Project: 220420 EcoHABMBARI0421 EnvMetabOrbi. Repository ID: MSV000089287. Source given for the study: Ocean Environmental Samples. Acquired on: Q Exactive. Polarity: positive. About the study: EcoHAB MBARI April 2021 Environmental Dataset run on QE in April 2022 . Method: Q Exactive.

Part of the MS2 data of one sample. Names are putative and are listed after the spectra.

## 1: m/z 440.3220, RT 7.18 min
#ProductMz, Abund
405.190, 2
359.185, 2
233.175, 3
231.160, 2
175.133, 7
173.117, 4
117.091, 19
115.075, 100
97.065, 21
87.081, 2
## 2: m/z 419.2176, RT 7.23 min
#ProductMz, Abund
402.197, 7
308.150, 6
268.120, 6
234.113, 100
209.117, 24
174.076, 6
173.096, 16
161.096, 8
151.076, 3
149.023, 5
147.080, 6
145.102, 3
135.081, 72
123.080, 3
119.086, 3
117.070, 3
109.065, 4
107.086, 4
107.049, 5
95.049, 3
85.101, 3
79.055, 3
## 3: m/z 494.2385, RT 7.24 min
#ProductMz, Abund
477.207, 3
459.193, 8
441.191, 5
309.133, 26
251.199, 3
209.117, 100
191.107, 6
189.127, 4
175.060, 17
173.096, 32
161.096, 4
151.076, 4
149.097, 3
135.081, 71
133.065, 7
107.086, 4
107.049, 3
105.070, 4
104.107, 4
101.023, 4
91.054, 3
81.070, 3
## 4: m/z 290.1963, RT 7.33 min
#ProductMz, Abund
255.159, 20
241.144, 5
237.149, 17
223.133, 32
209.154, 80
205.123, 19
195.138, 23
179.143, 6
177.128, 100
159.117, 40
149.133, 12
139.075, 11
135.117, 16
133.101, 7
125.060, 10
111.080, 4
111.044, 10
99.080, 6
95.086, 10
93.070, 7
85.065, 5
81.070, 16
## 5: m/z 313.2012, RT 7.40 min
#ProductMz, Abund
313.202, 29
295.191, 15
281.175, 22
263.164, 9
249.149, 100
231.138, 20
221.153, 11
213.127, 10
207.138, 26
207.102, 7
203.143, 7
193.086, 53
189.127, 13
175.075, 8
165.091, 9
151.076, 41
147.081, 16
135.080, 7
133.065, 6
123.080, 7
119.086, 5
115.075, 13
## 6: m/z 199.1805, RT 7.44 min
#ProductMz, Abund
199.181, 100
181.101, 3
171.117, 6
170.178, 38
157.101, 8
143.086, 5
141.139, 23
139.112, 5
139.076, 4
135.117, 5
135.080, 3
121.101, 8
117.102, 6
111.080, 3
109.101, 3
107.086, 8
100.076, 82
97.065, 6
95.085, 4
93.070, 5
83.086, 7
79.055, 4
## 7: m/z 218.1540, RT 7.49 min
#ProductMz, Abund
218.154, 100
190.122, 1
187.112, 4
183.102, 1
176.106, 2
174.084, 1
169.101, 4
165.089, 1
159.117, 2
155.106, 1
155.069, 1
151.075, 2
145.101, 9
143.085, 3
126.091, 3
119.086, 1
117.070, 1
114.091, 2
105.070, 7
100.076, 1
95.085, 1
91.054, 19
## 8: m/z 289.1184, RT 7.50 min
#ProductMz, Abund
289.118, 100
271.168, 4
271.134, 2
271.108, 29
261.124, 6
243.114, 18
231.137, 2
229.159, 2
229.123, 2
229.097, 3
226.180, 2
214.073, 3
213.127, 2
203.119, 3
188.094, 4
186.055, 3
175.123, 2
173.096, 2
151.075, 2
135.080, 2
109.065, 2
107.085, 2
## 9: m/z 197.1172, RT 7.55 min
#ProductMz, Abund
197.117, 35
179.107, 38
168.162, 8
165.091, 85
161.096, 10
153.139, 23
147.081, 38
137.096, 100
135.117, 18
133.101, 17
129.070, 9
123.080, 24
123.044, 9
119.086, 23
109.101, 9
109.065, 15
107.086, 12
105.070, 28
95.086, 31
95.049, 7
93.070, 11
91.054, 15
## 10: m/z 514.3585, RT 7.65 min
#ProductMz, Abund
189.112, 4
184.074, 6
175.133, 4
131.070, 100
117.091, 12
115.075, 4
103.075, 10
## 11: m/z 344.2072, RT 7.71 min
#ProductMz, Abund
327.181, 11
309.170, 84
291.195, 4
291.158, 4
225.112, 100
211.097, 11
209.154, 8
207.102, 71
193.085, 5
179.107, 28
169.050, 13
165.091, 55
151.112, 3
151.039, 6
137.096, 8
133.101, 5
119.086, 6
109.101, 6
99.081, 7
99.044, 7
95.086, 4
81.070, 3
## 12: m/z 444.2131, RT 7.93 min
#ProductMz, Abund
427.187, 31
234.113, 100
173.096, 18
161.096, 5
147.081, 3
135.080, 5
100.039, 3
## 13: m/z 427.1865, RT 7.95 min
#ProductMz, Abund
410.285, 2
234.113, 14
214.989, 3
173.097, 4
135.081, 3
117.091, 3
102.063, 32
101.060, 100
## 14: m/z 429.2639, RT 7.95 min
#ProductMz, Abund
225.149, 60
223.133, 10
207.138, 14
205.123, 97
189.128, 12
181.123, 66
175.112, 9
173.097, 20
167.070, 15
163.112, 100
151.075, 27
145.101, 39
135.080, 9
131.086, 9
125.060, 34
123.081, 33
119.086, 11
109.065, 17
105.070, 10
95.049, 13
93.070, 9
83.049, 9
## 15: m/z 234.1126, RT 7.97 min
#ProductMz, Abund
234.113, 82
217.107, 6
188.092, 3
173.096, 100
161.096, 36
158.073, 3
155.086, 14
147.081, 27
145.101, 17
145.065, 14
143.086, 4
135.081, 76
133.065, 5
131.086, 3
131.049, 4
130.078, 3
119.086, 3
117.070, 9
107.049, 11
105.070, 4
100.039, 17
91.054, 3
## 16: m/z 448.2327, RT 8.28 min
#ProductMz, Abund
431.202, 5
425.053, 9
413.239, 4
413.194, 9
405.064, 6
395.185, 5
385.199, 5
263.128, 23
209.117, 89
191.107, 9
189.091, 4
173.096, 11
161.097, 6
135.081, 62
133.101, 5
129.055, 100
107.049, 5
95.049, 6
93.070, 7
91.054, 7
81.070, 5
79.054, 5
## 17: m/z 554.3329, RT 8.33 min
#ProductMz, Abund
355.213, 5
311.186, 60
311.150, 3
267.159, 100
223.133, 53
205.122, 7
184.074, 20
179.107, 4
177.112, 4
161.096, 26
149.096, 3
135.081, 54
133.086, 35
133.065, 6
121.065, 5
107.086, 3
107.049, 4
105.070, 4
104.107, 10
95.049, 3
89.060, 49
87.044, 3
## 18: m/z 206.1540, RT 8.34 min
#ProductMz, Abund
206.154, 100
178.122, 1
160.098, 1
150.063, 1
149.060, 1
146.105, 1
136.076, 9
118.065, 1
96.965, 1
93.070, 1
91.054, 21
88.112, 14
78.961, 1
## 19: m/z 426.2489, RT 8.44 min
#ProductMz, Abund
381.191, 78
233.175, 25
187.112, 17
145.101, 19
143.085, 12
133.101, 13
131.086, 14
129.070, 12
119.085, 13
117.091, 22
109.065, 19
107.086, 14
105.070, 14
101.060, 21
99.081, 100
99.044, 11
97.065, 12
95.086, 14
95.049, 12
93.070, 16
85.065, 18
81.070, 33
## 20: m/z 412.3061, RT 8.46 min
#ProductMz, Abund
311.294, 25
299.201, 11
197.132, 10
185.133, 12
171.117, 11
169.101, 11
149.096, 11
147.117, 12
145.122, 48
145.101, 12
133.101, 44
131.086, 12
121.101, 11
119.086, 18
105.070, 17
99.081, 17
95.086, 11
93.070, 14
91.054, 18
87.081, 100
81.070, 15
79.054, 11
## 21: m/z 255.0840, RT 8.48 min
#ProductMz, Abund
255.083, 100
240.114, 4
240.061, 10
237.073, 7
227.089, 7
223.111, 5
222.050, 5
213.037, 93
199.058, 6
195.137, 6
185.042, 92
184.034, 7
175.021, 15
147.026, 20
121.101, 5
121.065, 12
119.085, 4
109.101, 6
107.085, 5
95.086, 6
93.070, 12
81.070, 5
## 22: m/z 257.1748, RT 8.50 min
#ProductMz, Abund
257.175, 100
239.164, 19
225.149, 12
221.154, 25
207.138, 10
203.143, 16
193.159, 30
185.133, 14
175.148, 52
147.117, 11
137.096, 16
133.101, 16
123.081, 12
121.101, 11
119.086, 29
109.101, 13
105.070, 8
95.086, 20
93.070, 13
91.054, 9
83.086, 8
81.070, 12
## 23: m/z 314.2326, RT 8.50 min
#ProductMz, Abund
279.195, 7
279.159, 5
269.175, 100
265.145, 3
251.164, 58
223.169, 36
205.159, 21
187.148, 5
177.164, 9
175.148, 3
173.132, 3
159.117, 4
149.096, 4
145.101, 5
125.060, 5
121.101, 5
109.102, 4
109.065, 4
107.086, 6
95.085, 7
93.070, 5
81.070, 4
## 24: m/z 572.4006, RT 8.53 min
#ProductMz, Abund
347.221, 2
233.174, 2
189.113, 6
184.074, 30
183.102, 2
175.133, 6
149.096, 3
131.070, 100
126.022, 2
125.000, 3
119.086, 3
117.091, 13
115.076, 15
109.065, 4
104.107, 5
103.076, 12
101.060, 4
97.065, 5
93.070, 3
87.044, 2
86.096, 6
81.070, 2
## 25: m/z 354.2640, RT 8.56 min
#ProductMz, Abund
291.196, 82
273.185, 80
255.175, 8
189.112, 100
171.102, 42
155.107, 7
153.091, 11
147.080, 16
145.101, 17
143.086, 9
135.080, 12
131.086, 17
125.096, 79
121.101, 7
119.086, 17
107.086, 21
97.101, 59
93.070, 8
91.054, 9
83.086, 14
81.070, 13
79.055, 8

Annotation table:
1 (440.3220): Likely formula C21H42O8 ([M+NH4]+, ion C21H46NO8+). Class: Organooxygen compounds. Estimated probability 0.98.
Chance of each structure for C21H42O8 [M+NH4]+: CC(O)COC(C)COC(C)COC(C)COC(C)COC(C)COCC1CO1 (in silico), p=0.13 | something else, p=0.87
Assigned peaks: 97.065: C6H9O+ | 115.075: C6H11O2+ | 117.091: C6H13O2+ | 173.117: C9H17O3+ | 175.133: C9H19O3+
2 (419.2176): Likely formula C22H27NO6 ([M+NH4]+, ion C22H31N2O6+). Class: Benzene and substituted derivatives. Estimated probability 0.95.
Chance of each structure for C22H27NO6 [M+NH4]+: CC(C)(c1ccc(OCC(O)CO)cc1)c1ccc(OCC2CNC(=O)O2)cc1 (in silico), p=0.19 | something else, p=0.81
Assigned peaks: 107.049: C7H7O+ | 109.065: C7H9O+ | 135.081: C9H11O+ | 147.080: C10H11O+ | 149.023: C8H5O3+ | 161.096: C11H13O+ | 173.096: C12H13O+ | 174.076: C7H12NO4+ | 209.117: C12H17O3+ | 234.113: C13H16NO3+ (C9H15NO3 lost) | 308.150: C16H22NO5+ (C6H9NO lost)
3 (494.2385): Likely formula C25H32O9 ([M+NH4]+, ion C25H36NO9+). Class: Benzene and substituted derivatives.
Assigned peaks: 107.086: C8H11+ | 133.065: C9H9O+ | 135.081: C9H11O+ | 173.096: C12H13O+ | 175.060: C7H11O5+ | 189.127: C13H17O+ | 191.107: C12H15O2+ | 209.117: C12H17O3+ | 309.133: C16H21O6+ (C9H15NO3 lost) | 441.191: C25H29O7+ (2 H2O + NH3 lost)
4 (290.1963): Composition C14H28NO5+; not identified further. Estimated probability 1.00.
Assigned peaks: 81.070: C6H9+ | 85.065: C5H9O+ | 93.070: C7H9+ (C7H19NO5 lost) | 95.086: C7H11+ (C7H17NO5 lost) | 99.080: C6H11O+ (C8H17NO4 lost) | 111.044: C6H7O2+ (C8H21NO3 lost) | 111.080: C7H11O+ (C7H17NO4 lost) | 125.060: C7H9O2+ (C7H19NO3 lost) | 133.101: C10H13+ (C4H15NO5 lost) | 135.117: C10H15+ (C4H13NO5 lost) | 139.075: C8H11O2+ (C6H17NO3 lost) | 149.133: C11H17+ (C3H11NO5 lost) | 159.117: C12H15+ (C2H13NO5 lost) | 177.128: C12H17O+ (C2H11NO4 lost) | 179.143: C12H19O+ (C2H9NO4 lost) | 195.138: C12H19O2+ (C2H9NO3 lost) | 205.123: C13H17O2+ (CH11NO3 lost) | 209.154: C13H21O2+ (CH7NO3 lost) | 223.133: C13H19O3+ (CH9NO2 lost) | 237.149: C14H21O3+ (2 H2O + NH3 lost) | 241.144: C13H21O4+ (CH7NO lost) | 255.159: C14H23O4+ (H2O + NH3 lost)
5 (313.2012): Composition C17H29O5+; not identified further.
Assigned peaks: 115.075: C6H11O2+ (C11H18O3 lost) | 119.086: C9H11+ (C8H18O5 lost) | 123.080: C8H11O+ (C9H18O4 lost) | 133.065: C9H9O+ (C8H20O4 lost) | 135.080: C9H11O+ (C8H18O4 lost) | 147.081: C10H11O+ (C7H18O4 lost) | 151.076: C9H11O2+ (C8H18O3 lost) | 165.091: C10H13O2+ (C7H16O3 lost) | 203.143: C14H19O+ (C3H10O4 lost) | 207.138: C13H19O2+ (C4H10O3 lost) | 213.127: C15H17O+ (C2H12O4 lost) | 221.153: C14H21O2+ (C3H8O3 lost) | 231.138: C15H19O2+ (C2H10O3 lost) | 249.149: C15H21O3+ (C2H8O2 lost) | 263.164: C16H23O3+ (CH6O2 lost) | 281.175: C16H25O4+ (CH4O lost) | 295.191: C17H27O4+ (H2O lost) | 313.202: precursor
6 (199.1805): Likely formula C11H22N2O ([M+H]+, ion C11H23N2O+). Estimated probability 0.94.
Assigned peaks: 79.055: C6H7+ (C5H16N2O lost) | 83.086: C6H11+ (C5H12N2O lost) | 93.070: C7H9+ (C4H14N2O lost) | 95.085: C7H11+ (C4H12N2O lost) | 97.065: C6H9O+ (C5H14N2 lost) | 100.076: C5H10NO+ (C6H13N lost) | 107.086: C8H11+ (C3H12N2O lost) | 117.102: C5H13N2O+ (C6H10 lost) | 121.101: C9H13+ (C2H10N2O lost) | 135.117: C10H15+ (CH8N2O lost) | 139.112: C9H15O+ (C2H8N2 lost) | 141.139: C8H17N2+ (C3H6O lost) | 199.181: precursor
7 (218.1540): Composition C14H20NO+; not identified further.
Assigned peaks: 91.054: C7H7+ (C7H13NO lost) | 95.085: C7H11+ (C7H9NO lost) | 100.076: C5H10NO+ (C9H10 lost) | 105.070: C8H9+ (C6H11NO lost) | 114.091: C6H12NO+ (C8H8 lost) | 117.070: C9H9+ (C5H11NO lost) | 119.086: C9H11+ (C5H9NO lost) | 126.091: C7H12NO+ (C7H8 lost) | 143.085: C11H11+ (C3H9NO lost) | 145.101: C11H13+ (C3H7NO lost) | 159.117: C12H15+ (C2H5NO lost) | 169.101: C13H13+ (CH7NO lost) | 187.112: C13H15O+ (CH5N lost) | 190.122: C12H16NO+ (C2H4 lost) | 218.154: precursor
8 (289.1184): Likely formula C15H16N2O4 ([M+H]+, ion C15H17N2O4+). Estimated probability 0.95.
Assigned peaks: 107.085: C8H11+ (C7H6N2O4 lost) | 109.065: C7H9O+ (C8H8N2O3 lost) | 135.080: C9H11O+ (C6H6N2O3 lost) | 151.075: C9H11O2+ (C6H6N2O2 lost) | 173.096: C12H13O+ (C3H4N2O3 lost) | 175.123: C11H15N2+ (C4H2O4 lost) | 186.055: C11H8NO2+ (C4H9NO2 lost) | 188.094: C11H12N2O+• | 203.119: C12H15N2O+ (C3H2O3 lost) | 214.073: C12H10N2O2+• | 229.097: C13H13N2O2+ (C2H4O2 lost) | 243.114: C14H15N2O2+ (CH2O2 lost) | 261.124: C14H17N2O3+ (CO lost) | 271.108: C15H15N2O3+ (H2O lost) | 289.118: precursor
9 (197.1172): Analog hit: Methyl jasmonate | CCC=CCC1C(=O)CCC1CC(=O)OC | [M+H]+ | delta -28.0313 | -C2H4. 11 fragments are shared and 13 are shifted. Likely C11H16O3, observed as [M+H]+. Treat the relationship as a lead only.
Assigned peaks: 91.054: C7H7+ (C4H10O3 lost) | 93.070: C7H9+ (C4H8O3 lost) | 95.049: C6H7O+ (C5H10O2 lost) | 95.086: C7H11+ (C4H6O3 lost) | 105.070: C8H9+ (C3H8O3 lost) | 107.086: C8H11+ (C3H6O3 lost) | 109.065: C7H9O+ (C4H8O2 lost) | 109.101: C8H13+ (C3H4O3 lost) | 119.086: C9H11+ (C2H6O3 lost) | 123.044: C7H7O2+ (C4H10O lost) | 123.080: C8H11O+ (C3H6O2 lost) | 133.101: C10H13+ (CH2O2 + H2O lost) | 137.096: C9H13O+ (C2H4O2 lost) | 147.081: C10H11O+ (CH6O2 lost) | 161.096: C11H13O+ (2 H2O lost) | 165.091: C10H13O2+ (CH4O lost) | 179.107: C11H15O2+ (H2O lost) | 197.117: precursor
10 (514.3585): Likely formula C24H48O10 ([M+NH4]+, ion C24H52NO10+). Class: Organooxygen compounds. Estimated probability 0.98.
Chance of each structure for C24H48O10 [M+NH4]+: CC(O)COC(C)COC(C)COC(C)COC(C)COC(C)COC(C)COC(C)C(=O)O (in silico), p=0.13 | CC(O)COC(C)COC(C)COC(C)COC(C)COC(C)COC(C)COCCC(=O)O, p=0.10 | CC(O)COC(C)COC(C)COC(C)C(=O)OC(C)COC(C)COC(C)COC(C)CO, p=0.04 | something else, p=0.73
Assigned peaks: 103.075: C5H11O2+ | 117.091: C6H13O2+ | 131.070: C6H11O3+ | 175.133: C9H19O3+
11 (344.2072): Likely formula C17H26O6 ([M+NH4]+, ion C17H30NO6+). Estimated probability 0.99.
Assigned peaks: 95.086: C7H11+ | 99.044: C5H7O2+ | 99.081: C6H11O+ | 109.101: C8H13+ | 119.086: C9H11+ | 133.101: C10H13+ | 137.096: C9H13O+ | 151.039: C8H7O3+ (C9H23NO3 lost) | 165.091: C10H13O2+ (C7H17NO4 lost) | 169.050: C8H9O4+ (C9H21NO2 lost) | 179.107: C11H15O2+ (C6H15NO4 lost) | 209.154: C13H21O2+ (C4H9NO4 lost) | 211.097: C11H15O4+ (C6H15NO2 lost) | 225.112: C12H17O4+ (C5H13NO2 lost) | 309.170: C17H25O5+ (H2O + NH3 lost) | 327.181: C17H27O6+ (NH3 lost)
12 (444.2131): Composition C23H30N3O6+; not identified further. Class: Benzene and substituted derivatives.
Assigned peaks: 135.080: C9H11O+ | 161.096: C11H13O+ | 173.096: C12H13O+ | 234.113: C13H16NO3+ | 427.187: C23H27N2O6+ (NH3 lost)
13 (427.1865): Unassigned.
14 (429.2639): Tentative composition C26H37O5+. Estimated probability 0.65.
Assigned peaks: 83.049: C5H7O+ | 93.070: C7H9+ | 95.049: C6H7O+ | 105.070: C8H9+ | 109.065: C7H9O+ | 119.086: C9H11+ | 123.081: C8H11O+ | 125.060: C7H9O2+ | 131.086: C10H11+ | 135.080: C9H11O+ | 145.101: C11H13+ | 151.075: C9H11O2+ | 163.112: C11H15O+ | 167.070: C9H11O3+ | 173.097: C12H13O+ | 175.112: C12H15O+ | 181.123: C11H17O2+ | 189.128: C13H17O+ | 205.123: C13H17O2+ | 207.138: C13H19O2+ | 223.133: C13H19O3+ | 225.149: C13H21O3+
15 (234.1126): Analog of Metaxalone (Cc1cc(C)cc(OCC2CNC(=O)O2)c1); mass difference +12.0000, +C. (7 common, 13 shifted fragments) That gives C13H15NO3 ([M+H]+). The scaffold is a hypothesis. Possibly an in-source product of 12.
Assigned peaks: 91.054: C7H7+ (C6H9NO3 lost) | 100.039: C4H6NO2+ (C9H10O lost) | 105.070: C8H9+ (C5H7NO3 lost) | 107.049: C7H7O+ (C6H9NO2 lost) | 117.070: C9H9+ (C4H7NO3 lost) | 119.086: C9H11+ (C4H5NO3 lost) | 131.049: C9H7O+ (C4H9NO2 lost) | 131.086: C10H11+ (C3H5NO3 lost) | 135.081: C9H11O+ (C4H5NO2 lost) | 143.086: C11H11+ (C2H5NO3 lost) | 145.065: C10H9O+ (C3H7NO2 lost) | 145.101: C11H13+ (C2H3NO3 lost) | 147.081: C10H11O+ (C3H5NO2 lost) | 155.086: C12H11+ (CH5NO3 lost) | 161.096: C11H13O+ (C2H3NO2 lost) | 173.096: C12H13O+ (CH3NO2 lost) | 234.113: precursor
16 (448.2327): Likely formula C24H30O7 ([M+NH4]+, ion C24H34NO7+). Class: Benzene and substituted derivatives.
Chance of each structure for C24H30O7 [M+NH4]+: C=CC(=O)OCC(O)COc1ccc(C(C)(C)c2ccc(OCC(O)CO)cc2)cc1 (in silico), p=0.16 | something else, p=0.84
Assigned peaks: 79.054: C6H7+ | 81.070: C6H9+ | 91.054: C7H7+ | 93.070: C7H9+ | 95.049: C6H7O+ | 107.049: C7H7O+ | 129.055: C6H9O3+ | 133.101: C10H13+ | 135.081: C9H11O+ | 161.097: C11H13O+ | 173.096: C12H13O+ | 189.091: C12H13O2+ | 191.107: C12H15O2+ | 209.117: C12H17O3+ | 263.128: C15H19O4+ (C9H15NO3 lost) | 395.185: C24H27O5+ (2 H2O + NH3 lost)
17 (554.3329): Likely formula C29H44O9 ([M+NH4]+, ion C29H48NO9+). Class: Benzene and substituted derivatives.
Chance of each structure for C29H44O9 [M+NH4]+: CC(C)(c1ccc(OCCOCCOCCO)cc1)c1ccc(OCCOCCOCCOCCO)cc1 (in silico), p=0.16 | CC(C)(c1ccc(OCCOCCOCCO)cc1)c1ccc(OCCOCCOCCO)c(CCO)c1, p=0.06 | something else, p=0.78
Assigned peaks: 89.060: C4H9O2+ | 107.049: C7H7O+ | 121.065: C8H9O+ | 133.065: C9H9O+ | 133.086: C6H13O3+ | 135.081: C9H11O+ | 161.096: C11H13O+ | 179.107: C11H15O2+ | 184.074: C9H12O4+• | 205.122: C13H17O2+ | 223.133: C13H19O3+ | 267.159: C15H23O4+ | 311.186: C17H27O5+
18 (206.1540): Likely formula C13H19NO ([M+H]+, ion C13H20NO+). Class: Benzene and substituted derivatives. Estimated probability 0.99.
Chance of each structure for C13H19NO [M+H]+: N-pentyl-2-phenylacetamide, CCCCCNC(=O)Cc1ccccc1, p=0.09 | N-(2-methylbutyl)-2-phenylacetamide, CCC(C)CNC(=O)Cc1ccccc1, p=0.07 | something else, p=0.84
Assigned peaks: 88.112: C5H14N+ (C8H6O lost) | 91.054: C7H7+ (C6H13NO lost) | 93.070: C7H9+ (C6H11NO lost) | 118.065: C8H8N+ (C5H12O lost) | 136.076: C8H10NO+ (C5H10 lost) | 206.154: precursor
19 (426.2489): Composition C22H36NO7+; not identified further.
Assigned peaks: 81.070: C6H9+ | 85.065: C5H9O+ | 93.070: C7H9+ | 95.049: C6H7O+ | 95.086: C7H11+ | 97.065: C6H9O+ | 99.044: C5H7O2+ | 99.081: C6H11O+ | 101.060: C5H9O2+ | 105.070: C8H9+ | 107.086: C8H11+ | 109.065: C7H9O+ | 117.091: C6H13O2+ | 119.085: C9H11+ | 129.070: C10H9+ | 131.086: C10H11+ | 133.101: C10H13+ | 143.085: C11H11+ | 145.101: C11H13+ | 187.112: C13H15O+ | 233.175: C12H25O4+ (C10H11NO3 lost) | 381.191: C20H29O7+ (C2H7N lost)
20 (412.3061): Tentative composition C23H42NO5+.
Assigned peaks: 79.054: C6H7+ | 81.070: C6H9+ | 87.081: C5H11O+ | 91.054: C7H7+ | 93.070: C7H9+ | 95.086: C7H11+ | 99.081: C6H11O+ | 105.070: C8H9+ | 119.086: C9H11+ | 121.101: C9H13+ | 131.086: C10H11+ | 133.101: C10H13+ | 145.101: C11H13+ | 145.122: C8H17O2+ | 147.117: C11H15+ | 149.096: C10H13O+ | 169.101: C13H13+ | 171.117: C13H15+ | 185.133: C14H17+ | 197.132: C15H17+ | 299.201: C20H27O2+ (C3H15NO3 lost) | 311.294: C20H39O2+ (C3H3NO3 lost)
21 (255.0840): Composition C16H15OS+; not identified further.
Assigned peaks: 81.070: C6H9+ (C10H6OS lost) | 93.070: C7H9+ (C9H6OS lost) | 107.085: C8H11+ (C8H4OS lost) | 119.085: C9H11+ (C7H4OS lost) | 121.065: C8H9O+ (C8H6S lost) | 147.026: C9H7S+ (C7H8O lost) | 175.021: C10H7OS+ (C6H8 lost) | 185.042: C12H9S+ (C4H6O lost) | 199.058: C13H11S+ (C3H4O lost) | 213.037: C13H9OS+ (C3H6 lost) | 223.111: C16H15O+ (S lost) | 227.089: C15H15S+ (CO lost) | 237.073: C16H13S+ (H2O lost) | 240.061: C15H12OS+• | 255.083: precursor
22 (257.1748): Composition C14H25O4+; not identified further. Class: Fatty Acyls.
Assigned peaks: 81.070: C6H9+ (C8H16O4 lost) | 83.086: C6H11+ (C8H14O4 lost) | 91.054: C7H7+ (C7H18O4 lost) | 93.070: C7H9+ (C7H16O4 lost) | 95.086: C7H11+ (C7H14O4 lost) | 105.070: C8H9+ (C6H16O4 lost) | 109.101: C8H13+ (C6H12O4 lost) | 119.086: C9H11+ (C5H14O4 lost) | 121.101: C9H13+ (C5H12O4 lost) | 123.081: C8H11O+ (C6H14O3 lost) | 133.101: C10H13+ (C4H12O4 lost) | 137.096: C9H13O+ (C5H12O3 lost) | 147.117: C11H15+ (C3H10O4 lost) | 175.148: C13H19+ (CH6O4 lost) | 185.133: C14H17+ (H8O4 lost) | 193.159: C13H21O+ (CH2O2 + H2O lost) | 203.143: C14H19O+ (3 H2O lost) | 207.138: C13H19O2+ (CH6O2 lost) | 221.154: C14H21O2+ (2 H2O lost) | 225.149: C13H21O3+ (CH4O lost) | 239.164: C14H23O3+ (H2O lost) | 257.175: precursor
23 (314.2326): Composition C17H32NO4+; not identified further. Estimated probability 0.96.
Assigned peaks: 81.070: C6H9+ | 93.070: C7H9+ | 95.085: C7H11+ | 107.086: C8H11+ | 121.101: C9H13+ (C8H19NO4 lost) | 125.060: C7H9O2+ (C10H23NO2 lost) | 145.101: C11H13+ (C6H19NO4 lost) | 177.164: C13H21+ (C4H11NO4 lost) | 187.148: C14H19+ (C3H13NO4 lost) | 205.159: C14H21O+ (C3H11NO3 lost) | 223.169: C14H23O2+ (C3H9NO2 lost) | 251.164: C15H23O3+ (C2H9NO lost) | 269.175: C15H25O4+ (C2H7N lost) | 279.195: C17H27O3+ (H2O + NH3 lost)
24 (572.4006): Likely formula C27H54O11 ([M+NH4]+, ion C27H58NO11+). Class: Organooxygen compounds.
Assigned peaks: 97.065: C6H9O+ | 101.060: C5H9O2+ | 103.076: C5H11O2+ | 115.076: C6H11O2+ | 117.091: C6H13O2+ | 131.070: C6H11O3+ | 175.133: C9H19O3+ | 184.074: C9H12O4+• | 189.113: C9H17O4+
25 (354.2640): Likely formula C20H32O4 ([M+NH4]+, ion C20H36NO4+).
Assigned peaks: 79.055: C6H7+ | 81.070: C6H9+ | 83.086: C6H11+ | 91.054: C7H7+ | 93.070: C7H9+ | 97.101: C7H13+ | 107.086: C8H11+ | 119.086: C9H11+ | 121.101: C9H13+ | 125.096: C8H13O+ | 131.086: C10H11+ | 135.080: C9H11O+ | 143.086: C11H11+ | 145.101: C11H13+ | 147.080: C10H11O+ | 153.091: C9H13O2+ | 155.107: C9H15O2+ (C11H21NO2 lost) | 171.102: C9H15O3+ (C11H21NO lost) | 189.112: C9H17O4+ (C11H19N lost) | 255.175: C18H23O+ (C2H13NO3 lost) | 273.185: C18H25O2+ (C2H11NO2 lost) | 291.196: C18H27O3+ (C2H9NO lost)
